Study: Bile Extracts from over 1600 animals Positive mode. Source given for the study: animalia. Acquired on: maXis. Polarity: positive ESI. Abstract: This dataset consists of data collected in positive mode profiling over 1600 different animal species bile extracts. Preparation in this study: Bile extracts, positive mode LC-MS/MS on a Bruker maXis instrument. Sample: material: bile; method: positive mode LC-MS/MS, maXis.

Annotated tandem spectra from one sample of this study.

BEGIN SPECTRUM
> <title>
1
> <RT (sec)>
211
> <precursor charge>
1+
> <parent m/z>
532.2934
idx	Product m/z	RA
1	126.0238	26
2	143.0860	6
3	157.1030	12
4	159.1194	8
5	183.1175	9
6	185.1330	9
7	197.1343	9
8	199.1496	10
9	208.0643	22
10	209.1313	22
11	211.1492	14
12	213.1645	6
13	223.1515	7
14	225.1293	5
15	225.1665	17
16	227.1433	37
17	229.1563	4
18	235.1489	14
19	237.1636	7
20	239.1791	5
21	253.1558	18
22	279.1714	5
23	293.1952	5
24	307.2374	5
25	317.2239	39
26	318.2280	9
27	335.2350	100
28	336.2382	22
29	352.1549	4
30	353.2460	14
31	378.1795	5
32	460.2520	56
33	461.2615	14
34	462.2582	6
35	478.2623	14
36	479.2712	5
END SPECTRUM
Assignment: C26H46NO8S+; most likely C26H45NO8S as [M+H]+. No structure assigned. Confidence 0.99.
Ranked candidates for C26H45NO8S [M+H]+: CC(CCC(=O)NCCS(=O)(=O)O)C1CCC2(O)C3C(O)CC4CC(O)CC(O)C4(C)C3CCC12C, p=4%; CC(CCC(=O)NCCS(=O)(=O)O)C1CCC2C3C(O)C(O)C4CC(O)CCC4(C)C3CC(O)C12C (in silico), p=3%; CC(CCC(=O)NCCS(=O)(=O)O)C1CCC2C3C(O)CC4CC(O)CC(O)C4(C)C3CC(O)C12C (in silico), p=3%; other, p=90%
Assigned peaks: 478.2623 = C26H40NO5S+; 461.2615 = C26H39NO4S+•; 460.2520 = C26H38NO4S+; 353.2460 = C24H33O2+; 335.2350 = C24H31O+; 239.1791 = C18H23+; 237.1636 = C18H21+; 235.1489 = C18H19+; 227.1433 = C16H19O+; 225.1665 = C14H25S+; 223.1515 = C14H23S+; 213.1645 = C16H21+; 211.1492 = C16H19+; 209.1313 = C16H17+; 208.0643 = C7H14NO4S+; 199.1496 = C15H19+; 197.1343 = C15H17+; 185.1330 = C14H17+; 183.1175 = C14H15+; 159.1194 = C9H19S+; 143.0860 = C11H11+

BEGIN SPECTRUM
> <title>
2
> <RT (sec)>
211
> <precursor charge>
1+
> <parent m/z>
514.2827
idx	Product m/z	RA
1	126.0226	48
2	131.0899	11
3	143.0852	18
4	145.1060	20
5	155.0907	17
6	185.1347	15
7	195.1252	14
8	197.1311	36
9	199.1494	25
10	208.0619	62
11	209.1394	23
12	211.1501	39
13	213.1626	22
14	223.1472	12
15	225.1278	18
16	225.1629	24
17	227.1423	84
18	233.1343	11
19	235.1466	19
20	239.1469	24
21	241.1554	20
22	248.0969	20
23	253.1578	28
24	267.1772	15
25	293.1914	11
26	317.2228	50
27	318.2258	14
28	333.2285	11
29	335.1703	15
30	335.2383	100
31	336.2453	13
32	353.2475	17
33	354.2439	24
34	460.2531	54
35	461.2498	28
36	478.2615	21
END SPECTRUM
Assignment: Level 3: C26H43NO7S | [M+H]+ | CC(CCC(=O)NCCS(=O)(=O)O)C1CCC2C3C(O)CC4CC(=O)CCC4(C)C3CC(O)C12C or isomer.
Assigned peaks: 478.2615 = C26H40NO5S+; 460.2531 = C26H38NO4S+; 353.2475 = C24H33O2+; 267.1772 = C16H27OS+; 253.1578 = C18H21O+; 235.1466 = C18H19+; 227.1423 = C16H19O+; 225.1629 = C17H21+; 223.1472 = C17H19+; 211.1501 = C16H19+; 208.0619 = C10H10NO4+; 199.1494 = C15H19+; 185.1347 = C11H21S+; 145.1060 = C8H17S+; 126.0226 = C2H8NO3S+

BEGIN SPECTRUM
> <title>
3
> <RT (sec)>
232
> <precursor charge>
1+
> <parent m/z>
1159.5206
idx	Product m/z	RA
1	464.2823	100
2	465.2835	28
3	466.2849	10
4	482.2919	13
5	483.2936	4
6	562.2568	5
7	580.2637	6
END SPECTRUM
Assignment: [2M+H]+ of C26H45NO9S2; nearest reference CC(CCC(=O)NCCS(=O)(=O)O)C1CCC2C3CCC4CC(OS(=O)(=O)O)CCC4(C)C3CC(O)C12C, or a close isomer.

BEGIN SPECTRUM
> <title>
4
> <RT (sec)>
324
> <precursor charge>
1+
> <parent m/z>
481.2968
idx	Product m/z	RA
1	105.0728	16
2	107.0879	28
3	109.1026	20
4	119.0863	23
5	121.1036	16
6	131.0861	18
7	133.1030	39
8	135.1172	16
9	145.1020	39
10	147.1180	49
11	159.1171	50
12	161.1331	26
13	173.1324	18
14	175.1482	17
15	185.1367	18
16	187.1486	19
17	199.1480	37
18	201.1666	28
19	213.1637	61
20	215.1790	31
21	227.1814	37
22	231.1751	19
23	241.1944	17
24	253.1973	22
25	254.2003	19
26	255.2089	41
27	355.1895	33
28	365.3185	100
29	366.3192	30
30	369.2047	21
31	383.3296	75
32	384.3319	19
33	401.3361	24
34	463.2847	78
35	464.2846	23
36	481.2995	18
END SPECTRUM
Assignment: Level 3: related to the [M+H-2H2O]+ ion of a known compound, CC(CCCC(C)(O)COS(=O)(=O)O)C1CCC2C3C(O)CC4CC(O)CCC4(C)C3CC(O)C12C, with -O (-15.9949 Da). (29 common, 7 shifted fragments) Ion formula C27H45O5S+. The scaffold is a hypothesis.
Assigned peaks: 481.2995 = C27H45O5S+ precursor; 463.2847 = C27H43O4S+; 383.3296 = C27H43O+; 241.1944 = C18H25+; 215.1790 = C16H23+; 213.1637 = C16H21+; 201.1666 = C12H25S+; 199.1480 = C15H19+; 187.1486 = C14H19+; 185.1367 = C11H21S+; 175.1482 = C13H19+; 173.1324 = C13H17+; 161.1331 = C12H17+; 159.1171 = C12H15+; 147.1180 = C11H15+; 145.1020 = C11H13+; 135.1172 = C10H15+; 131.0861 = C10H11+; 119.0863 = C9H11+; 105.0728 = C5H13S+

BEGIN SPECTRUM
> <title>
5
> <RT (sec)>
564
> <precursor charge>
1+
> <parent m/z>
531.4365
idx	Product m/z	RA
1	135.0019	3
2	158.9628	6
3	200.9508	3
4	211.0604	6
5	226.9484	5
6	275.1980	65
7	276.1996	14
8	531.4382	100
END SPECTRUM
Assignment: C32H60NaO4+; most likely C32H60O4 as [M+Na]+. No structure assigned. Confidence 0.91.
Ranked candidates for C32H60O4 [M+Na]+: 8-hexadecanoyloxyhexadec-9-enoic acid, CCCCCCC=CC(CCCCCCC(=O)O)OC(=O)CCCCCCCCCCCCCCC, p=18%; CCCCCCCCCCCCCCCC(=O)OC1(C)CCCC(C)(C)C1CCC(C)CC(=O)OC (in silico), p=5%; other, p=77%
Assigned peaks: 531.4382 = C32H60NaO4+ precursor; 275.1980 = C16H28NaO2+
